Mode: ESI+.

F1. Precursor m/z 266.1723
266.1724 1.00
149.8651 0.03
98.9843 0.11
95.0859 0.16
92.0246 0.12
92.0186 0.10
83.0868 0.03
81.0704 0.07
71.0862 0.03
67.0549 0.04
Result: Composition C13H25NNaO3+; not identified further. Another ion of the same compound would help confirm this. Elutes at 5.4 min.
Annotated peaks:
  266.1724 C13H25NNaO3+ (precursor)
  95.0859 C7H11+ loss of C6H14NNaO3
  81.0704 C6H9+ loss of C7H16NNaO3
  71.0862 C5H11+ loss of C8H14NNaO3
  67.0549 C5H7+ loss of C8H18NNaO3

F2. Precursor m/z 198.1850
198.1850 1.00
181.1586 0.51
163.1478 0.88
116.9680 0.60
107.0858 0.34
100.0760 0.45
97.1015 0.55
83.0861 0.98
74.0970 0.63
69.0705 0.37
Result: Composition C12H24NO+; not identified further. Elutes at 5.7 min.
Annotated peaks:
  198.1850 C12H24NO+ (precursor)
  181.1586 C12H21O+ loss of NH3
  163.1478 C12H19+ loss of H2O + NH3
  107.0858 C8H11+ loss of C4H13NO
  100.0760 C5H10NO+ loss of C7H14
  97.1015 C7H13+ loss of C5H11NO
  83.0861 C6H11+ loss of C6H13NO
  74.0970 C4H12N+ loss of C8H12O
  69.0705 C5H9+ loss of C7H15NO

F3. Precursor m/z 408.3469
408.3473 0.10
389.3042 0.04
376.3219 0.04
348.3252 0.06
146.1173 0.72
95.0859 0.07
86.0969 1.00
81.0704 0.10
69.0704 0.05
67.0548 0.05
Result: Ion C25H46NO3+, likely [M+H]+ of C25H45NO3; structure open. Class: Carboxylic acids and derivatives. Elutes at 5.9 min.
Annotated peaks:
  408.3473 C25H46NO3+ (precursor)
  146.1173 C7H16NO2+
  95.0859 C7H11+
  86.0969 C5H12N+
  81.0704 C6H9+
  69.0704 C5H9+
  67.0548 C5H7+

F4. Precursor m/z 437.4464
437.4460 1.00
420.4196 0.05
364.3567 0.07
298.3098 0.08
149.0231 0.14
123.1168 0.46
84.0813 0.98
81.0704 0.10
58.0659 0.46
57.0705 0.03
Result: Ion C28H57N2O+, likely [M+H]+ of C28H56N2O; structure open. Elutes at 6.2 min.
Annotated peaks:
  437.4460 C28H57N2O+ (precursor)
  123.1168 C9H15+
  84.0813 C5H10N+
  81.0704 C6H9+
  58.0659 C3H8N+
Possible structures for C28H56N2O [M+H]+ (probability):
  CCCCCCCCCCCCCCCCCCC(=O)NC1CC(C)(C)NC(C)(C)C1 (in silico) 19%
  something else 81%

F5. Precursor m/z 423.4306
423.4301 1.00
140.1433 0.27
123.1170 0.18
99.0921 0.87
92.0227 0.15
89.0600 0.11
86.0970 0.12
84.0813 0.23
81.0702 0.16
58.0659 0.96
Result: Ion C27H55N2O+, likely [M+H]+ of C27H54N2O; structure open. Elutes at 6.4 min.
Annotated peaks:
  423.4301 C27H55N2O+ (precursor)
  140.1433 C9H18N+
  123.1170 C9H15+
  99.0921 C5H11N2+
  86.0970 C5H12N+
  84.0813 C5H10N+
  81.0702 C6H9+
  58.0659 C3H8N+
Possible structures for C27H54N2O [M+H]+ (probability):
  N-(2,2,6,6-tetramethylpiperidin-4-yl)octadecanamide, CCCCCCCCCCCCCCCCCC(=O)NC1CC(C)(C)NC(C)(C)C1 39%
  something else 61%

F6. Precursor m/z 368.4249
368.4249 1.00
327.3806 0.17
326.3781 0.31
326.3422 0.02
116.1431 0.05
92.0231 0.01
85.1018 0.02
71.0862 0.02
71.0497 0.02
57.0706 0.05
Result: Composition C25H54N+; not identified further. Class: Organonitrogen compounds. Elutes at 6.7 min.
Annotated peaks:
  368.4249 C25H54N+ (precursor)
  326.3781 C22H48N+ loss of C3H6
  116.1431 C7H18N+
  85.1018 C6H13+
  71.0862 C5H11+
  57.0706 C4H9+

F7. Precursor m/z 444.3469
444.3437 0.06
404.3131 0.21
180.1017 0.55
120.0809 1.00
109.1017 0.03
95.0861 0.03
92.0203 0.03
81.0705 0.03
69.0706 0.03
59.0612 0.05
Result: Ion C28H46NO3+, likely [M+H]+ of C28H45NO3; structure open. Class: Carboxylic acids and derivatives. Elutes at 6.8 min.
Annotated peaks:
  444.3437 C28H46NO3+ (precursor)
  180.1017 C10H14NO2+
  120.0809 C8H10N+
Possible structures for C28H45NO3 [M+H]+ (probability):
  CCCCCCCCCCCCCCCC=CC(=O)NC(Cc1ccccc1)C(=O)OC (in silico) 19%
  something else 81%

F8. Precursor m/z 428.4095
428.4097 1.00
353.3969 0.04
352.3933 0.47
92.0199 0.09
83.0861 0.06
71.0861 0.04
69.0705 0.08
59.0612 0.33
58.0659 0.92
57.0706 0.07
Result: Composition C26H54NO3+; not identified further. Elutes at 7.3 min.
Annotated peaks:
  428.4097 C26H54NO3+ (precursor)
  83.0861 C6H11+
  69.0705 C5H9+
  58.0659 C3H8N+
  57.0706 C4H9+

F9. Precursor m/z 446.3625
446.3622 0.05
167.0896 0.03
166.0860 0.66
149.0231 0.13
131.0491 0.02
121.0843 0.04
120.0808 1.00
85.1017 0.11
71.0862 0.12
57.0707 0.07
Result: [M+H]+ of C28H47NO3; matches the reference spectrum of CCCCCCCCCCCCCCCCCCC(=O)NC(Cc1ccccc1)C(=O)O. The spectrum does not place double bonds or branches. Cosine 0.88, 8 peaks. Elutes at 8.0 min.
Annotated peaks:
  446.3622 C28H48NO3+ (precursor)
  166.0860 C9H12NO2+
  131.0491 C9H7O+
  120.0808 C8H10N+

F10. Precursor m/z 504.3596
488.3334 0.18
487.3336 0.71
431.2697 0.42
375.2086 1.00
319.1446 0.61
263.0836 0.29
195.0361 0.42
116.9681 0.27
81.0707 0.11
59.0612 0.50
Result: Composition C30H51NO3P+; not identified further. Another ion of the same compound would help confirm this. Elutes at 8.3 min.
Annotated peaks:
  487.3336 C30H48O3P+ loss of NH3
  375.2086 C22H32O3P+ loss of C8H19N
  263.0836 C14H16O3P+
  81.0707 C6H9+

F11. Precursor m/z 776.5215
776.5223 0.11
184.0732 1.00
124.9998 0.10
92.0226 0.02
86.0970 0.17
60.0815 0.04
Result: Lipid: PC 36:7 (C44H74NO8P, [M+H]+). Elutes at 8.8 min.
Annotated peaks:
  776.5223 C44H75NO8P+ (precursor)
  184.0732 C5H15NO4P+
  124.9998 C2H6O4P+
  86.0970 C5H12N+

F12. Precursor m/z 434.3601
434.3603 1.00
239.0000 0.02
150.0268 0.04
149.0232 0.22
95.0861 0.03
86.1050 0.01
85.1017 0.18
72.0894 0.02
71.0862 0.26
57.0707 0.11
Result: Ion C25H49NNaO3+, likely [M+Na]+ of C25H49NO3; structure open. Class: Carboxylic acids and derivatives. Another ion of the same compound would help confirm this. Elutes at 8.8 min.
Annotated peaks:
  434.3603 C25H49NNaO3+ (precursor)
  95.0861 C7H11+
  85.1017 C6H13+
  71.0862 C5H11+
  57.0707 C4H9+

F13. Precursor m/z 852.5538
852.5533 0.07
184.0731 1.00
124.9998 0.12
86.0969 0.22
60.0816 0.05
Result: Level 3: PC 42:11 | C50H78NO8P | [M+H]+. Elutes at 9.2 min.
Annotated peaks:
  852.5533 C50H79NO8P+ (precursor)
  184.0731 C5H15NO4P+
  124.9998 C2H6O4P+
  86.0969 C5H12N+
  60.0816 C3H10N+

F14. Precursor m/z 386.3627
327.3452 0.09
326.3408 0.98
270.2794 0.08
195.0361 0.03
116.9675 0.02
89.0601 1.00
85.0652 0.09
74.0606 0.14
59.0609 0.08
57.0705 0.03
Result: Composition C23H48NO3+; not identified further. Another ion of the same compound would help confirm this. Elutes at 9.4 min.
Annotated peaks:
  270.2794 C17H36NO+ loss of C6H12O2
  85.0652 C5H9O+
  74.0606 C3H8NO+

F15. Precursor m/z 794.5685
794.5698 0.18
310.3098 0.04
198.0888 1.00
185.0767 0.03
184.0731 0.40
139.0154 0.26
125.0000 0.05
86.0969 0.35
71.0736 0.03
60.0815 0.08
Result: Ion C45H81NO8P+, likely [M+H]+ of C45H80NO8P; structure open. Class: Glycerophospholipids. Elutes at 12.0 min.
Annotated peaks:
  794.5698 C45H81NO8P+ (precursor)
  198.0888 C6H17NO4P+
  184.0731 C5H15NO4P+
  139.0154 C3H8O4P+
  125.0000 C2H6O4P+
  86.0969 C5H12N+
  60.0815 C3H10N+

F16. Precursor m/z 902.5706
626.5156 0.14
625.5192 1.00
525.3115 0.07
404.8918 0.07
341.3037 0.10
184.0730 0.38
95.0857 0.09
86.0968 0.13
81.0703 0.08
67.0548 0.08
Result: Composition C47H85NO13P+; not identified further. Class: Glycerophospholipids. Elutes at 12.0 min.
Annotated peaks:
  626.5156 C40H68NO4+
  184.0730 C5H15NO4P+
  95.0857 C7H11+
  81.0703 C6H9+
  67.0548 C5H7+

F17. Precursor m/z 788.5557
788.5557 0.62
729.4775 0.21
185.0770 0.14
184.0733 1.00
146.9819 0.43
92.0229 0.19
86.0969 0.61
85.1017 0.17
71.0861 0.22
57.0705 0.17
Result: Composition C44H80NNaO7P+; not identified further. Class: Glycerophospholipids. Elutes at 13.5 min.
Annotated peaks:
  788.5557 C44H80NNaO7P+ (precursor)
  146.9819 C2H5NaO4P+
  86.0969 C5H12N+
  85.1017 C6H13+
  71.0861 C5H11+
  57.0705 C4H9+

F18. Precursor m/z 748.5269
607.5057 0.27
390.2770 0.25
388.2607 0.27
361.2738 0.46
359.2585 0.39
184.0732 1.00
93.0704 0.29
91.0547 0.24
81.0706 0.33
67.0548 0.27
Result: Composition C43H75NO7P+; not identified further. Class: Glycerophospholipids. Elutes at 13.9 min.
Annotated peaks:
  390.2770 C20H41NO4P+
  361.2738 C23H37O3+
  359.2585 C23H35O3+
  184.0732 C5H15NO4P+
  93.0704 C7H9+
  91.0547 C7H7+
  81.0706 C6H9+
  67.0548 C5H7+

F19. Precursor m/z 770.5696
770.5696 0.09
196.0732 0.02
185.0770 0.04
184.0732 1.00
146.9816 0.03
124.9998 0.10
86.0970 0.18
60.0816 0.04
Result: Ion C43H81NO8P+, likely [M+H]+ of C43H80NO8P; structure open. Class: Glycerophospholipids. Elutes at 14.0 min.
Annotated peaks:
  770.5696 C43H81NO8P+ (precursor)
  184.0732 C5H15NO4P+
  124.9998 C2H6O4P+
  86.0970 C5H12N+

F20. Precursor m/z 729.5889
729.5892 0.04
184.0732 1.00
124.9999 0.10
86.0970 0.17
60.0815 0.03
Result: sphingomyelin; SM 36:2;O2; C41H81N2O6P; [M+H]+. Only the total of carbons and double bonds is known. Elutes at 14.2 min.
Annotated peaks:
  729.5892 C41H82N2O6P+ (precursor)
  184.0732 C5H15NO4P+
  124.9999 C2H6O4P+
  86.0970 C5H12N+

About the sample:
Source: Homo sapiens
MS platform: Q-Exactive MS
Study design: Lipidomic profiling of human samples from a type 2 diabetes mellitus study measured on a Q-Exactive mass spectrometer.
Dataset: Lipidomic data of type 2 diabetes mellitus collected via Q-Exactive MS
